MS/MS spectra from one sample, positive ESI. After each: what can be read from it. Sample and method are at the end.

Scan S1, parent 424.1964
297.1491:25[C19H21O3+] 315.1593:26[C19H23O4+] 325.1434:29[C20H21O4+ (loss of CH9NO4)] 325.1804:23 329.1385:20[C19H21O5+ (loss of C2H9NO3)] 343.1541:57[C20H23O5+ (loss of CH7NO3)] 343.1911:25 353.1758:22 361.1650:44[C20H25O6+ (loss of CH5NO2)] 371.1486:50[C21H23O6+ (loss of 2 H2O + NH3)] 371.1866:31 389.1595:100[C21H25O7+ (loss of H2O + NH3)] 389.1987:35 407.1689:75[C21H27O8+ (loss of NH3)]
Result: C21H30NO8+; most likely C21H26O8 as [M+NH4]+. No structure assigned. Observed at 6.2 min.

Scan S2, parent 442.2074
89.0598:53[C4H9O2+] 133.0861:31[C6H13O3+] 301.1440:29[C18H21O4+] 315.1593:32[C19H23O4+] 343.1539:43[C20H23O5+ (loss of CH9NO4)] 347.1492:37[C19H23O6+ (loss of C2H9NO3)] 361.1649:74[C20H25O6+ (loss of CH7NO3)] 371.1481:31[C21H23O6+ (loss of H9NO3)] 371.1865:30 379.1775:40 389.1594:77[C21H25O7+ (loss of 2 H2O + NH3)] 389.1985:36 407.1700:100[C21H27O8+ (loss of H2O + NH3)] 425.1804:39[C21H29O9+ (loss of NH3)]
Result: C21H32NO9+; most likely C21H28O9 as [M+NH4]+. No structure assigned. Observed at 6.2 min.

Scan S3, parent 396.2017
255.1382:19[C17H19O2+] 269.1541:25[C18H21O2+] 287.1646:19[C18H23O3+] 297.1490:33[C19H21O3+ (loss of CH9NO4)] 301.1439:25[C18H21O4+ (loss of C2H9NO3)] 315.1595:61[C19H23O4+ (loss of CH7NO3)] 325.1437:18[C20H21O4+ (loss of H9NO3)] 333.1332:26[C18H21O6+ (loss of C2H9NO)] 333.1703:46[C19H25O5+ (loss of CH5NO2)] 343.1544:56[C20H23O5+ (loss of 2 H2O + NH3)] 361.1272:36 361.1653:100[C20H25O6+ (loss of H2O + NH3)] 379.1371:34 379.1762:83[C20H27O7+ (loss of NH3)]
Result: C20H30NO7+; most likely C20H26O7 as [M+NH4]+. No structure assigned. Observed at 6.2 min.

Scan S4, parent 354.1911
99.0805:30[C6H11O+] 109.0649:18[C7H9O+] 231.1378:20[C15H19O2+] 245.1537:20[C16H21O2+] 255.1390:21[C17H19O2+ (loss of CH9NO4)] 259.1335:14[C16H19O3+ (loss of C2H9NO3)] 273.1496:45[C17H21O3+ (loss of CH7NO3)] 291.1601:39[C17H23O4+ (loss of CH5NO2)] 301.1447:44[C18H21O4+ (loss of 2 H2O + NH3)] 319.1185:19 319.1553:100[C18H23O5+ (loss of H2O + NH3)] 337.1286:24 337.1659:86[C18H25O6+ (loss of NH3)] 354.1934:21[C18H28NO6+ precursor]
Result: C18H28NO6+; most likely C18H24O6 as [M+NH4]+. No structure assigned. Observed at 6.2 min.

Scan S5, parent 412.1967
271.1332:22[C17H19O3+] 285.1490:24[C18H21O3+] 303.1595:25[C18H23O4+] 313.1437:32[C19H21O4+ (loss of CH9NO4)] 317.1385:22[C18H21O5+ (loss of C2H9NO3)] 331.1543:53[C19H23O5+ (loss of CH7NO3)] 335.1495:17[C18H23O6+ (loss of C2H7NO2)] 341.1384:18[C20H21O5+ (loss of H9NO3)] 349.1650:41[C19H25O6+ (loss of CH5NO2)] 359.1490:52[C20H23O6+ (loss of 2 H2O + NH3)] 359.1868:26 377.1597:100[C20H25O7+ (loss of H2O + NH3)] 377.1982:24 395.1705:57[C20H27O8+ (loss of NH3)]
Result: C20H30NO8+; most likely C20H26O8 as [M+NH4]+. No structure assigned. Observed at 6.2 min.

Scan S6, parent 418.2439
83.0493:8[C5H7O+] 101.0598:22[C5H9O2+] 111.0441:51[C6H7O2+] 129.0547:58[C6H9O3+] 147.0653:30[C6H11O4+] 183.1017:28[C10H15O3+] 201.1122:100[C10H17O4+] 255.1595:5[C14H23O4+] 329.1603:11[C16H25O7+ (loss of C4H11NO)] 337.1663:3 357.7847:4 372.8085:5 383.1728:3 401.2178:28[C20H33O8+ (loss of NH3)]
Result: The ion is C20H36NO8+. Observed at 6.3 min.

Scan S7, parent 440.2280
299.1644:30[C19H23O3+] 313.1801:29[C20H25O3+] 341.1378:29[C20H21O5+ (loss of C2H13NO3)] 341.1753:55[C21H25O4+ (loss of CH9NO4)] 359.1485:50[C20H23O6+ (loss of C2H11NO2)] 359.1860:65[C21H27O5+ (loss of CH7NO3)] 369.1696:36[C22H25O5+ (loss of H9NO3)] 377.1591:45[C20H25O7+ (loss of C2H9NO)] 387.1420:39 387.1805:85[C22H27O6+ (loss of 2 H2O + NH3)] 405.1531:83 405.1920:100[C22H29O7+ (loss of H2O + NH3)] 423.1559:46 423.2052:34
Result: C22H34NO8+; most likely C22H30O8 as [M+NH4]+. No structure assigned. Observed at 6.3 min.

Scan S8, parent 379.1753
157.1013:38[C12H13+] 171.1170:39[C13H15+] 213.1275:39[C15H17O+] 255.1380:51[C17H19O2+] 269.1536:45[C18H21O2+] 281.1502:76 297.1483:53[C19H21O3+ (loss of CH6O4)] 301.1436:45[C18H21O4+ (loss of C2H6O3)] 315.1590:72[C19H23O4+ (loss of CH2O2 + H2O)] 333.1699:40[C19H25O5+ (loss of CH2O2)] 343.1538:61[C20H23O5+ (loss of 2 H2O)] 361.1648:96[C20H25O6+ (loss of H2O)] 362.1654:42 379.1751:100[C20H27O7+ precursor]
Result: C20H27O7+; most likely C20H26O7 as [M+H]+. No structure assigned. Observed at 6.3 min.

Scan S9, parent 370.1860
243.1381:25[C16H19O2+] 261.1487:21[C16H21O3+] 271.1331:30[C17H19O3+ (loss of CH9NO4)] 271.1691:20 275.1280:22[C16H19O4+ (loss of C2H9NO3)] 289.1438:57[C17H21O4+ (loss of CH7NO3)] 293.1384:24[C16H21O5+ (loss of C2H7NO2)] 299.1641:21 307.1541:53[C17H23O5+ (loss of CH5NO2)] 317.1383:51[C18H21O5+ (loss of 2 H2O + NH3)] 317.1748:40 335.1490:100[C18H23O6+ (loss of H2O + NH3)] 335.1857:44 353.1596:76[C18H25O7+ (loss of NH3)]
Result: C18H28NO7+; most likely C18H24O7 as [M+NH4]+. No structure assigned. Observed at 6.3 min.

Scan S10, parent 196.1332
105.0699:3 107.0855:2 122.0965:2 133.0649:3 150.0914:11[C9H12NO+ (loss of C2H6O)] 150.1276:3 152.1071:2 164.1071:5[C10H14NO+ (loss of CH4O)] 178.1227:100[C11H16NO+ (loss of H2O)] 196.1333:75[C11H18NO2+ precursor]
Result: The ion is C11H18NO2+. Observed at 6.3 min.

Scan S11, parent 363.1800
81.0701:6[C6H9+] 87.0442:100[C4H7O2+] 105.0547:19[C4H9O3+] 155.0704:43[C8H11O3+] 173.0812:23[C8H13O4+] 191.0915:14[C8H15O5+] 259.1158:5 271.1693:4[C18H23O2+ (loss of C2H4O4)] 281.1541:4[C19H21O2+ (loss of CH6O4)] 299.1645:6[C19H23O3+ (loss of CH2O2 + H2O)] 317.1757:4[C19H25O4+ (loss of CH2O2)] 327.1595:5[C20H23O4+ (loss of 2 H2O)] 345.1707:9[C20H25O5+ (loss of H2O)] 363.1808:11[C20H27O6+ precursor]
Result: The ion is C20H27O6+. Observed at 6.3 min.

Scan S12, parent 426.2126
89.0598:34[C4H9O2+] 99.0441:87[C5H7O2+] 285.1486:25[C18H21O3+] 299.1642:33[C19H23O3+] 317.1750:24[C19H25O4+] 327.1592:46[C20H23O4+ (loss of CH9NO4)] 331.1539:29[C19H23O5+ (loss of C2H9NO3)] 345.1700:66[C20H25O5+ (loss of CH7NO3)] 363.1807:39[C20H27O6+ (loss of CH5NO2)] 373.1645:71[C21H25O6+ (loss of 2 H2O + NH3)] 391.1363:35 391.1755:100[C21H27O7+ (loss of H2O + NH3)] 409.1464:25 409.1863:50[C21H29O8+ (loss of NH3)]
Result: C21H32NO8+; most likely C21H28O8 as [M+NH4]+. No structure assigned. Observed at 6.3 min.

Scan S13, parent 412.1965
243.1381:18[C16H19O2+] 285.1490:28[C18H21O3+] 303.1594:22[C18H23O4+] 313.1435:31[C19H21O4+ (loss of CH9NO4)] 317.1385:24[C18H21O5+ (loss of C2H9NO3)] 331.1542:58[C19H23O5+ (loss of CH7NO3)] 335.1492:19[C18H23O6+ (loss of C2H7NO2)] 341.1754:18 349.1648:42[C19H25O6+ (loss of CH5NO2)] 359.1489:52[C20H23O6+ (loss of 2 H2O + NH3)] 359.1865:26 377.1595:100[C20H25O7+ (loss of H2O + NH3)] 377.1982:20 395.1696:56[C20H27O8+ (loss of NH3)]
Result: C20H30NO8+; most likely C20H26O8 as [M+NH4]+. No structure assigned. Observed at 6.3 min.

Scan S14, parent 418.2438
83.0493:7[C5H7O+] 101.0598:21[C5H9O2+] 111.0441:50[C6H7O2+] 129.0547:54[C6H9O3+] 147.0653:29[C6H11O4+] 165.0914:3 183.1017:26[C10H15O3+] 201.1122:100[C10H17O4+] 255.1594:5[C14H23O4+] 311.1492:3 329.1602:10[C16H25O7+ (loss of C4H11NO)] 365.1616:3 383.1706:3 401.2177:26[C20H33O8+ (loss of NH3)]
Result: The ion is C20H36NO8+. Observed at 6.4 min.

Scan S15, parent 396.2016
255.1383:18[C17H19O2+] 269.1538:25[C18H21O2+] 271.1695:17[C18H23O2+] 297.1488:33[C19H21O3+ (loss of CH9NO4)] 301.1437:22[C18H21O4+ (loss of C2H9NO3)] 315.1594:53[C19H23O4+ (loss of CH7NO3)] 325.1438:18[C20H21O4+ (loss of H9NO3)] 333.1700:40[C19H25O5+ (loss of CH5NO2)] 343.1542:64[C20H23O5+ (loss of 2 H2O + NH3)] 361.1271:27 361.1650:100[C20H25O6+ (loss of H2O + NH3)] 379.1371:24 379.1758:72[C20H27O7+ (loss of NH3)] 396.2037:17[C20H30NO7+ precursor]
Result: C20H30NO7+; most likely C20H26O7 as [M+NH4]+. No structure assigned. Observed at 6.4 min.

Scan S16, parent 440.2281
99.0441:56[C5H7O2+] 114.1279:52 313.1799:29[C20H25O3+] 341.1753:56[C21H25O4+ (loss of CH9NO4)] 359.1486:48[C20H23O6+ (loss of C2H11NO2)] 359.1862:64[C21H27O5+ (loss of CH7NO3)] 369.1700:36[C22H25O5+ (loss of H9NO3)] 377.1590:46[C20H25O7+ (loss of C2H9NO)] 387.1420:33 387.1805:87[C22H27O6+ (loss of 2 H2O + NH3)] 405.1531:74 405.1917:100[C22H29O7+ (loss of H2O + NH3)] 423.1546:46 423.2049:40
Result: The ion is C22H34NO8+. Observed at 6.4 min.

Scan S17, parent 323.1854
109.0649:16[C7H9O+] 133.1012:17[C10H13+] 145.1013:15[C11H13+] 151.0755:26[C9H11O2+] 159.1169:15[C12H15+] 189.1275:16[C13H17O+] 217.1228:20[C14H17O2+] 235.1330:100[C14H19O3+ (loss of C4H8O2)] 259.1334:21[C16H19O3+ (loss of C2H8O2)] 259.1694:16[C17H23O2+ (loss of CH2O2 + H2O)] 287.1645:22[C18H23O3+ (loss of 2 H2O)] 305.1387:23 305.1750:35[C18H25O4+ (loss of H2O)] 323.1855:78[C18H27O5+ precursor]
Result: The ion is C18H27O5+. Observed at 6.4 min.

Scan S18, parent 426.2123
99.0441:38[C5H7O2+] 215.1278:100[C11H19O4+] 285.1490:16[C18H21O3+] 299.1643:17[C19H23O3+] 313.1436:14[C19H21O4+] 327.1595:23[C20H23O4+ (loss of CH9NO4)] 331.1544:17[C19H23O5+ (loss of C2H9NO3)] 345.1701:37[C20H25O5+ (loss of CH7NO3)] 355.1539:18[C21H23O5+ (loss of H9NO3)] 363.1809:22[C20H27O6+ (loss of CH5NO2)] 373.1647:38[C21H25O6+ (loss of 2 H2O + NH3)] 391.1357:14 391.1754:57[C21H27O7+ (loss of H2O + NH3)] 409.1865:30[C21H29O8+ (loss of NH3)]
Result: C21H32NO8+; most likely C21H28O8 as [M+NH4]+. No structure assigned. Observed at 6.4 min.

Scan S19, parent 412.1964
285.1489:28[C18H21O3+] 289.1438:19[C17H21O4+] 303.1594:25[C18H23O4+] 313.1435:33[C19H21O4+ (loss of CH9NO4)] 313.1802:20 317.1385:25[C18H21O5+ (loss of C2H9NO3)] 331.1541:58[C19H23O5+ (loss of CH7NO3)] 331.1910:21 349.1648:43[C19H25O6+ (loss of CH5NO2)] 359.1488:51[C20H23O6+ (loss of 2 H2O + NH3)] 359.1865:30 377.1594:100[C20H25O7+ (loss of H2O + NH3)] 377.1981:28 395.1694:61[C20H27O8+ (loss of NH3)]
Result: C20H30NO8+; most likely C20H26O8 as [M+NH4]+. No structure assigned. Observed at 6.4 min.

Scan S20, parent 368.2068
245.1538:22[C16H21O2+] 269.1537:28[C18H21O2+ (loss of CH9NO4)] 287.1283:29[C17H19O4+ (loss of C2H11NO2)] 287.1644:49[C18H23O3+ (loss of CH7NO3)] 291.1595:22[C17H23O4+ (loss of C2H7NO2)] 305.1387:31[C17H21O5+ (loss of C2H9NO)] 305.1751:37[C18H25O4+ (loss of CH5NO2)] 315.1227:25 315.1594:59[C19H23O4+ (loss of 2 H2O + NH3)] 333.1330:63 333.1701:100[C19H25O5+ (loss of H2O + NH3)] 351.1437:71 351.1814:76[C19H27O6+ (loss of NH3)] 368.2110:18[C19H30NO6+ precursor]
Result: C19H30NO6+; most likely C19H26O6 as [M+NH4]+. No structure assigned. Observed at 6.4 min.

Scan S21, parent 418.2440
83.0493:6[C5H7O+] 101.0598:19[C5H9O2+] 107.0857:3 109.0649:4 111.0441:47[C6H7O2+] 119.0857:3 129.0547:54[C6H9O3+] 147.0653:29[C6H11O4+] 183.1017:24[C10H15O3+] 201.1123:100[C10H17O4+] 255.1591:5[C14H23O4+] 311.1487:3 329.1601:10[C16H25O7+ (loss of C4H11NO)] 401.2179:24[C20H33O8+ (loss of NH3)]
Result: The ion is C20H36NO8+. Observed at 6.5 min.

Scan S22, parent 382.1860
115.0755:39[C6H11O2+] 273.1490:24[C17H21O3+] 283.1694:26 287.1281:27[C17H19O4+ (loss of C2H9NO3)] 301.1437:48[C18H21O4+ (loss of CH7NO3)] 301.1801:38 319.1542:58[C18H23O5+ (loss of CH5NO2)] 319.1909:27 329.1383:55[C19H21O5+ (loss of 2 H2O + NH3)] 329.1753:53 347.1489:100[C19H23O6+ (loss of H2O + NH3)] 347.1864:72 365.1595:100[C19H25O7+ (loss of NH3)] 365.1975:37
Result: C19H28NO7+; most likely C19H24O7 as [M+NH4]+. No structure assigned. Observed at 6.5 min.

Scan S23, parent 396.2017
251.1436:10[C18H19O+] 269.1538:28[C18H21O2+] 287.1644:14[C18H23O3+] 297.1487:24[C19H21O3+ (loss of CH9NO4)] 301.1439:11[C18H21O4+ (loss of C2H9NO3)] 315.1591:45[C19H23O4+ (loss of CH7NO3)] 319.1543:12[C18H23O5+ (loss of C2H7NO2)] 333.1328:10[C18H21O6+ (loss of C2H9NO)] 333.1700:29[C19H25O5+ (loss of CH5NO2)] 343.1542:33[C20H23O5+ (loss of 2 H2O + NH3)] 361.1277:13 361.1649:100[C20H25O6+ (loss of H2O + NH3)] 379.1367:10 379.1757:47[C20H27O7+ (loss of NH3)]
Result: C20H30NO7+; most likely C20H26O7 as [M+NH4]+. No structure assigned. Observed at 6.5 min.

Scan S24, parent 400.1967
259.1330:23[C16H19O3+] 273.1487:23[C17H21O3+] 301.1433:35[C18H21O4+ (loss of CH9NO4)] 301.1799:24 305.1385:24[C17H21O5+ (loss of C2H9NO3)] 319.1541:62[C18H23O5+ (loss of CH7NO3)] 319.1907:24 329.1750:25 337.1650:39[C18H25O6+ (loss of CH5NO2)] 347.1485:54[C19H23O6+ (loss of 2 H2O + NH3)] 347.1860:44 365.1593:100[C19H25O7+ (loss of H2O + NH3)] 365.1973:34 383.1695:39[C19H27O8+ (loss of NH3)]
Result: C19H30NO8+; most likely C19H26O8 as [M+NH4]+. No structure assigned. Observed at 6.5 min.

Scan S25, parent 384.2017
117.0911:100[C6H13O2+] 175.1331:37[C9H19O3+] 285.1487:31[C18H21O3+ (loss of CH9NO4)] 303.1592:51[C18H23O4+ (loss of CH7NO3)] 307.1539:19[C17H23O5+ (loss of C2H7NO2)] 321.1699:40[C18H25O5+ (loss of CH5NO2)] 331.1540:49[C19H23O5+ (loss of 2 H2O + NH3)] 331.1908:22 349.1273:22 349.1647:91[C19H25O6+ (loss of H2O + NH3)] 349.2016:19 367.1374:19 367.1755:46[C19H27O7+ (loss of NH3)] 367.2686:31
Result: C19H30NO7+; most likely C19H26O7 as [M+NH4]+. No structure assigned. Observed at 6.5 min.

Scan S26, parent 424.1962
297.1488:27[C19H21O3+] 315.1595:26[C19H23O4+] 325.1430:26[C20H21O4+ (loss of CH9NO4)] 325.1806:27 343.1538:55[C20H23O5+ (loss of CH7NO3)] 343.1912:40 353.1754:23 361.1649:49[C20H25O6+ (loss of CH5NO2)] 371.1483:40[C21H23O6+ (loss of 2 H2O + NH3)] 371.1863:44 389.1593:100[C21H25O7+ (loss of H2O + NH3)] 389.1980:49 407.1701:75[C21H27O8+ (loss of NH3)] 407.2087:22
Result: C21H30NO8+; most likely C21H26O8 as [M+NH4]+. No structure assigned. Observed at 6.5 min.

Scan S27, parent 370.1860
104.1070:29 229.1227:26[C15H17O2+] 243.1382:27[C16H19O2+] 261.1495:24[C16H21O3+] 271.1339:25[C17H19O3+ (loss of CH9NO4)] 289.1446:49[C17H21O4+ (loss of CH7NO3)] 289.1805:28 307.1549:51[C17H23O5+ (loss of CH5NO2)] 317.1389:45[C18H21O5+ (loss of 2 H2O + NH3)] 317.1758:46 335.1497:100[C18H23O6+ (loss of H2O + NH3)] 335.1866:56 353.1604:69[C18H25O7+ (loss of NH3)] 353.1972:25
Result: The ion is C18H28NO7+. Observed at 6.5 min.

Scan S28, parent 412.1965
285.1487:28[C18H21O3+] 303.1591:24[C18H23O4+] 313.1436:33[C19H21O4+ (loss of CH9NO4)] 313.1802:24 317.1384:26[C18H21O5+ (loss of C2H9NO3)] 331.1543:58[C19H23O5+ (loss of CH7NO3)] 331.1910:24 335.1490:20[C18H23O6+ (loss of C2H7NO2)] 349.1647:45[C19H25O6+ (loss of CH5NO2)] 359.1488:52[C20H23O6+ (loss of 2 H2O + NH3)] 359.1865:35 377.1593:100[C20H25O7+ (loss of H2O + NH3)] 377.1981:36 395.1690:55[C20H27O8+ (loss of NH3)]
Result: C20H30NO8+; most likely C20H26O8 as [M+NH4]+. No structure assigned. Observed at 6.5 min.

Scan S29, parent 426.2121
285.1487:27[C18H21O3+] 299.1644:30[C19H23O3+] 313.1441:21[C19H21O4+] 317.1751:22[C19H25O4+] 327.1593:43[C20H23O4+ (loss of CH9NO4)] 331.1542:29[C19H23O5+ (loss of C2H9NO3)] 345.1700:59[C20H25O5+ (loss of CH7NO3)] 355.1540:24[C21H23O5+ (loss of H9NO3)] 363.1808:38[C20H27O6+ (loss of CH5NO2)] 373.1645:65[C21H25O6+ (loss of 2 H2O + NH3)] 373.2029:24 391.1755:100[C21H27O7+ (loss of H2O + NH3)] 408.2312:91 409.1898:52
Result: C21H32NO8+; most likely C21H28O8 as [M+NH4]+. No structure assigned. Observed at 6.6 min.

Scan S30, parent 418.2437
83.0493:6[C5H7O+] 101.0598:21[C5H9O2+] 109.1013:5[C8H13+] 111.0441:46[C6H7O2+] 127.1117:4[C8H15O+] 129.0547:54[C6H9O3+] 147.0653:29[C6H11O4+] 165.0912:3 183.1017:26[C10H15O3+] 201.1122:100[C10H17O4+] 255.1591:5[C14H23O4+] 329.1598:11[C16H25O7+ (loss of C4H11NO)] 365.2017:3 401.2179:29[C20H33O8+ (loss of NH3)]
Result: The ion is C20H36NO8+. Observed at 6.6 min.

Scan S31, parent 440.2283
95.0856:49[C7H11+] 281.1541:36[C19H21O2+] 299.1644:35[C19H23O3+] 309.1483:33[C20H21O3+] 327.1596:37[C20H23O4+] 341.1753:45[C21H25O4+ (loss of CH9NO4)] 345.1704:41[C20H25O5+ (loss of C2H9NO3)] 359.1862:50[C21H27O5+ (loss of CH7NO3)] 369.1699:37[C22H25O5+ (loss of H9NO3)] 377.1587:37[C20H25O7+ (loss of C2H9NO)] 387.1806:77[C22H27O6+ (loss of 2 H2O + NH3)] 405.1525:46 405.1916:100[C22H29O7+ (loss of H2O + NH3)] 423.2037:40
Result: C22H34NO8+; most likely C22H30O8 as [M+NH4]+. No structure assigned. Observed at 6.6 min.

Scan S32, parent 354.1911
101.0598:38[C5H9O2+] 231.1383:20[C15H19O2+] 245.1538:27[C16H21O2+] 255.1382:23[C17H19O2+ (loss of CH9NO4)] 273.1489:54[C17H21O3+ (loss of CH7NO3)] 277.1438:21[C16H21O4+ (loss of C2H7NO2)] 291.1594:56[C17H23O4+ (loss of CH5NO2)] 301.1437:40[C18H21O4+ (loss of 2 H2O + NH3)] 301.1798:22 319.1543:100[C18H23O5+ (loss of H2O + NH3)] 319.1908:29 337.1278:20 337.1650:92[C18H25O6+ (loss of NH3)] 354.1927:16[C18H28NO6+ precursor]
Result: C18H28NO6+; most likely C18H24O6 as [M+NH4]+. No structure assigned. Observed at 6.6 min.

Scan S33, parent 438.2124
297.1487:19[C19H21O3+] 311.1646:28[C20H23O3+] 329.1750:21[C20H25O4+] 339.1591:31[C21H23O4+ (loss of CH9NO4)] 339.1966:18 343.1541:22[C20H23O5+ (loss of C2H9NO3)] 357.1697:54[C21H25O5+ (loss of CH7NO3)] 357.2077:21 375.1809:43[C21H27O6+ (loss of CH5NO2)] 385.1643:51[C22H25O6+ (loss of 2 H2O + NH3)] 385.2034:21 403.1751:100[C22H27O7+ (loss of H2O + NH3)] 403.2149:20 421.1880:69
Result: C22H32NO8+; most likely C22H28O8 as [M+NH4]+. No structure assigned. Observed at 6.6 min.

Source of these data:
Source given for the study: environmental samples
Instrument: Q Exactive
Study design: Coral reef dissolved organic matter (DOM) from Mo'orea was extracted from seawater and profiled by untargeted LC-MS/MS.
Method: Q Exactive LC-MS/MS, PPL extract
Setting: coral reef, Mo'orea
Material: seawater DOM (PPL extract)
Data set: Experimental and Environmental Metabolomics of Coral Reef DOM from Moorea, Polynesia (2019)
